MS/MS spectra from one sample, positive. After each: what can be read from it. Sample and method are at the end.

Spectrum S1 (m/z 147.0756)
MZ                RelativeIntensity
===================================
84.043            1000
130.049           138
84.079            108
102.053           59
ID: Level 2: Glutamine | C5H10N2O3 | [M+H]+ | N=C(O)CCC(N)C(=O)O. (Organic acids and derivatives / Carboxylic acids and derivatives). RT = 0.3 min.
Assigned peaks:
m/z 130.049 C5H8NO3+
m/z 102.053 C4H8NO2+
m/z 84.043 C4H6NO+

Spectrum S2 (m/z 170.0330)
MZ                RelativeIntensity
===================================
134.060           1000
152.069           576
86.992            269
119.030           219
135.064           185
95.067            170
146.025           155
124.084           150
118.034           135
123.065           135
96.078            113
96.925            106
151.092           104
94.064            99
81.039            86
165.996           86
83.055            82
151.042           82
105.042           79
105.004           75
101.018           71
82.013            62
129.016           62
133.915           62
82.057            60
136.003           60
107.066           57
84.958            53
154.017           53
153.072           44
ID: Unknown. RT = 0.3 min

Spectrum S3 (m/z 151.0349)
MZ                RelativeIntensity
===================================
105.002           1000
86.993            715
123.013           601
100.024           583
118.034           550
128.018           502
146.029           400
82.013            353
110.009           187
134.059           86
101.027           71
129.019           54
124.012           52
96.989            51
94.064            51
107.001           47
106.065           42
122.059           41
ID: No confident match or formula. RT = 0.4 min

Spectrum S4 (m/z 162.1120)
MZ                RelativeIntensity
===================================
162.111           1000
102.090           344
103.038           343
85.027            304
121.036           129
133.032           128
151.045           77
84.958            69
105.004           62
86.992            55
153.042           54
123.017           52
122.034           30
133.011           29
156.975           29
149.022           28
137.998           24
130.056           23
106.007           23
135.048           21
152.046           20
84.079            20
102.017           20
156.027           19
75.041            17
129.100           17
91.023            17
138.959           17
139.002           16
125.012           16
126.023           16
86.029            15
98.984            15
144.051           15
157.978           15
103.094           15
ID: Ion formula C7H16NO3+; adduct and structure open. RT = 0.4 min.
Assigned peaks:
m/z 162.111 precursor
m/z 103.038 C4H7O3+
m/z 102.090 C5H12NO+
m/z 85.027 C4H5O2+
m/z 84.079 C5H10N+

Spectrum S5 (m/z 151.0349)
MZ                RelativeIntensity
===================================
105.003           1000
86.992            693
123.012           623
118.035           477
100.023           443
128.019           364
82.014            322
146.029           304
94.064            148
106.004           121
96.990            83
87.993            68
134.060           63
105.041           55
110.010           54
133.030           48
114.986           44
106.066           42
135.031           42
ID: Not annotated. RT = 0.4 min

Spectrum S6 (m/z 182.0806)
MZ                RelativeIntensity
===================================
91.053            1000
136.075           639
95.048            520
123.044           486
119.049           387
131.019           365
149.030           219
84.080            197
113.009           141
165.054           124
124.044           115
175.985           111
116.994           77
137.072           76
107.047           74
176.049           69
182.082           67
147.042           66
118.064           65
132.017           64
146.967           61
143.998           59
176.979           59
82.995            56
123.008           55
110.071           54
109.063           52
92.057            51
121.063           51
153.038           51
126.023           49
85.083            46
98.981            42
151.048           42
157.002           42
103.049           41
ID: C9H11NO3, [M+H]+: Tyrosine or an isomer (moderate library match). NC(Cc1ccc(O)cc1)C(=O)O. Belongs to Organic acids and derivatives > Carboxylic acids and derivatives. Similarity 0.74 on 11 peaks. RT = 0.4 min.
Assigned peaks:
m/z 165.054 C9H9O3+
m/z 136.075 C8H10NO+
m/z 123.044 C7H7O2+
m/z 121.063 C8H9O+
m/z 119.049 C8H7O+
m/z 118.064 C8H8N+
m/z 109.063 C7H9O+
m/z 107.047 C7H7O+
m/z 95.048 C6H7O+
m/z 91.053 C7H7+

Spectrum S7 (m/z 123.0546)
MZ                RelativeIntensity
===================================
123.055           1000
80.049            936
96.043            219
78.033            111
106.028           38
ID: C6H6N2O, seen as [M+H]+; assigned to Nicotinamide, NC(=O)c1cccnc1. Likely class: Pyridines and derivatives. RT = 0.4 min.
Candidates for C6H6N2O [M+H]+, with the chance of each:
0.91 Nicotinamide, NC(=O)c1cccnc1
0.09 none of these
Assigned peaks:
m/z 123.055 precursor
m/z 106.028 C6H4NO+
m/z 96.043 C5H6NO+
m/z 80.049 C5H6N+
m/z 78.033 C5H4N+

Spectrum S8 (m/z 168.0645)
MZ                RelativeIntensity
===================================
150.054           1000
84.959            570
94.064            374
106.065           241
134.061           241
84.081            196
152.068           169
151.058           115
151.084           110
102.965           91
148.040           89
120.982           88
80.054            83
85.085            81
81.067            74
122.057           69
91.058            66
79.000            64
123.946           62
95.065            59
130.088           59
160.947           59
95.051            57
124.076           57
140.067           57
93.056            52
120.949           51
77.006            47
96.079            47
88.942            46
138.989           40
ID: C8H10NO3+; most likely C8H9NO3 as [M+H]+. No structure assigned. RT = 0.5 min.
Candidates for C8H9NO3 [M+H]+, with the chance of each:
0.26 Pyridoxal, Cc1ncc(CO)c(C=O)c1O
0.05 3-hydroxy-2-(1,3-oxazol-4-ylmethylidene)butanal, CC(O)C(C=O)=Cc1cocn1
0.69 none of these
Assigned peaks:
m/z 150.054 C8H8NO2+
m/z 124.076 C7H10NO+
m/z 106.065 C7H8N+
m/z 96.079 C6H10N+
m/z 94.064 C6H8N+
m/z 84.081 C5H10N+

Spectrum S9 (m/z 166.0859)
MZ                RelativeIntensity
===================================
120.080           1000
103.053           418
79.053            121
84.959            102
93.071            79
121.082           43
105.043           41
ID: [M+H]+, C9H11NO2, NC(Cc1ccccc1)C(=O)O, Phenylalanine [level 2]. Compound class: Organic acids and derivatives / Carboxylic acids and derivatives. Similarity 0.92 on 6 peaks. RT = 0.8 min.
Assigned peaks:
m/z 120.080 C8H10N+ phenylalanine immonium
m/z 103.053 C8H7+
m/z 79.053 C6H7+ from *c1ccccc1

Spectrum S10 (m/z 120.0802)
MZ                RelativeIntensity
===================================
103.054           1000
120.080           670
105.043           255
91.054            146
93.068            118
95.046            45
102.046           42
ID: Ion formula C8H10N+; adduct and structure open. RT = 0.9 min.
Assigned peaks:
m/z 120.080 precursor
m/z 103.054 C8H7+
m/z 93.068 C7H9+
m/z 91.054 C7H7+

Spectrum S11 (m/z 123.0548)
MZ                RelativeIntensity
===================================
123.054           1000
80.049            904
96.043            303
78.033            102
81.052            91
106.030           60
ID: C6H6N2O, seen as [M+H]+; assigned to Nicotinamide, NC(=O)c1cccnc1. Likely class: Pyridines and derivatives. RT = 1.2 min.
Candidates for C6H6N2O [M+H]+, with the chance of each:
0.90 Nicotinamide, NC(=O)c1cccnc1
0.10 none of these
Assigned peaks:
m/z 123.054 precursor
m/z 106.030 C6H4NO+
m/z 96.043 C5H6NO+
m/z 80.049 C5H6N+
m/z 78.033 C5H4N+

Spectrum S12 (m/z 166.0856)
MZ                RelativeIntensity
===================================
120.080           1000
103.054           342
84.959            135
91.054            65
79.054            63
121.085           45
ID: C9H11NO2, seen as [M+H]+. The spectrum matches Phenylalanine, NC(Cc1ccccc1)C(=O)O (MSI level 2). Compound class: Organic acids and derivatives > Carboxylic acids and derivatives. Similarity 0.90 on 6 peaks. RT = 1.2 min.
Assigned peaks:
m/z 120.080 C8H10N+ phenylalanine immonium
m/z 103.054 C8H7+
m/z 91.054 C7H7+ benzyl/tropylium
m/z 79.054 C6H7+ from *c1ccccc1

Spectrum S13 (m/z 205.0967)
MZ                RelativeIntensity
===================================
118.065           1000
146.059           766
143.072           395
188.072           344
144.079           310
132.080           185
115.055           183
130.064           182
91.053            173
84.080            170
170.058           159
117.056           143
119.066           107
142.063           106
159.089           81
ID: [M+H]+ of Tryptophan (C11H12N2O2); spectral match. O=C(O)C(N)Cc1c[nH]c2ccccc12. Class: Organoheterocyclic compounds / Indoles and derivatives. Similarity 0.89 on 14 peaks. RT = 2.2 min.
Assigned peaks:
m/z 170.058 C11H8NO+
m/z 159.089 C10H11N2+ tryptophan immonium
m/z 146.059 C9H8NO+
m/z 144.079 C10H10N+
m/z 142.063 C10H8N+
m/z 132.080 C9H10N+ from *Cc1c[nH]c2ccccc12
m/z 130.064 C9H8N+ indolylmethyl (quinolinium)
m/z 118.065 C8H8N+ from *c1c[nH]c2ccccc12
m/z 115.055 C9H7+
m/z 91.053 C7H7+

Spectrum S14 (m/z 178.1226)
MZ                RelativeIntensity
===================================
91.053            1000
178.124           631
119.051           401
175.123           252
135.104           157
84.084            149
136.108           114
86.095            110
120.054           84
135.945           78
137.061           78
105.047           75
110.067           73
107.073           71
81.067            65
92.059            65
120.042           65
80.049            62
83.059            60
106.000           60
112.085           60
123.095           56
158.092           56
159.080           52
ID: No annotation. RT = 2.2 min

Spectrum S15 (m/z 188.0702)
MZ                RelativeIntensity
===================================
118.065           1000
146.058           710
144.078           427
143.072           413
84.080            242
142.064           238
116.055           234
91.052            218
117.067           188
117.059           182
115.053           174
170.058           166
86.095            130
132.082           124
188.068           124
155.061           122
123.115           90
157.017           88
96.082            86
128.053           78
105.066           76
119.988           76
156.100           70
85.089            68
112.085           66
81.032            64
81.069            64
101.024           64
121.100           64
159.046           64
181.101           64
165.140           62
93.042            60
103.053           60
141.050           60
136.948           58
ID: Ion formula C11H10NO2+; adduct and structure open. RT = 2.3 min.
Assigned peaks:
m/z 188.068 precursor
m/z 170.058 C11H8NO+
m/z 146.058 C9H8NO+
m/z 142.064 C10H8N+
m/z 118.065 C8H8N+
m/z 115.053 C9H7+
m/z 103.053 C8H7+
m/z 81.032 C5H5O+

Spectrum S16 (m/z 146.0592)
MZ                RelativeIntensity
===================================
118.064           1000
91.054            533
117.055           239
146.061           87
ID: Ion formula C9H8NO+; adduct and structure open. RT = 2.4 min.
Assigned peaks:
m/z 118.064 C8H8N+
m/z 91.054 C7H7+

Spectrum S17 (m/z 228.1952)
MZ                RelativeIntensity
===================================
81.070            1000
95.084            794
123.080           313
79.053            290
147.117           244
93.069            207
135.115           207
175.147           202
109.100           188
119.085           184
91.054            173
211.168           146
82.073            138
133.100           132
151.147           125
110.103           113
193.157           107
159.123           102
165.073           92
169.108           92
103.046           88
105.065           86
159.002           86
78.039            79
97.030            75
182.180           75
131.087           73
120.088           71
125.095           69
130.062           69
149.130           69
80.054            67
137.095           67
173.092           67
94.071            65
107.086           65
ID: C13H26NO2+; most likely C13H22O2 as [M+NH4]+. No structure assigned. RT = 2.6 min.
Assigned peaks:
m/z 211.168 C13H23O2+
m/z 193.157 C13H21O+
m/z 175.147 C13H19+
m/z 151.147 C11H19+
m/z 149.130 C11H17+
m/z 147.117 C11H15+
m/z 135.115 C10H15+
m/z 133.100 C10H13+
m/z 125.095 C8H13O+
m/z 123.080 C8H11O+
m/z 119.085 C9H11+
m/z 109.100 C8H13+
m/z 107.086 C8H11+
m/z 95.084 C7H11+
m/z 93.069 C7H9+
m/z 91.054 C7H7+
m/z 81.070 C6H9+
m/z 79.053 C6H7+

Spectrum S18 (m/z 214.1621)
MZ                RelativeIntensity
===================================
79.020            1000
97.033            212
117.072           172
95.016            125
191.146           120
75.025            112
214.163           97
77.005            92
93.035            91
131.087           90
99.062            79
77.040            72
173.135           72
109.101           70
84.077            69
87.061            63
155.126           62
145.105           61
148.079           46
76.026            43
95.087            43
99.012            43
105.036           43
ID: Unknown. RT = 2.7 min

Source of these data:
Source: Mus musculus
Instrument: maXis
Study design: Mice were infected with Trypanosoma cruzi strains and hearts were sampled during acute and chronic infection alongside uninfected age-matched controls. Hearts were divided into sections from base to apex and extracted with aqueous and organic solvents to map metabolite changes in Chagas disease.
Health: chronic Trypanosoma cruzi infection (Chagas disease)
Material: heart tissue
Project: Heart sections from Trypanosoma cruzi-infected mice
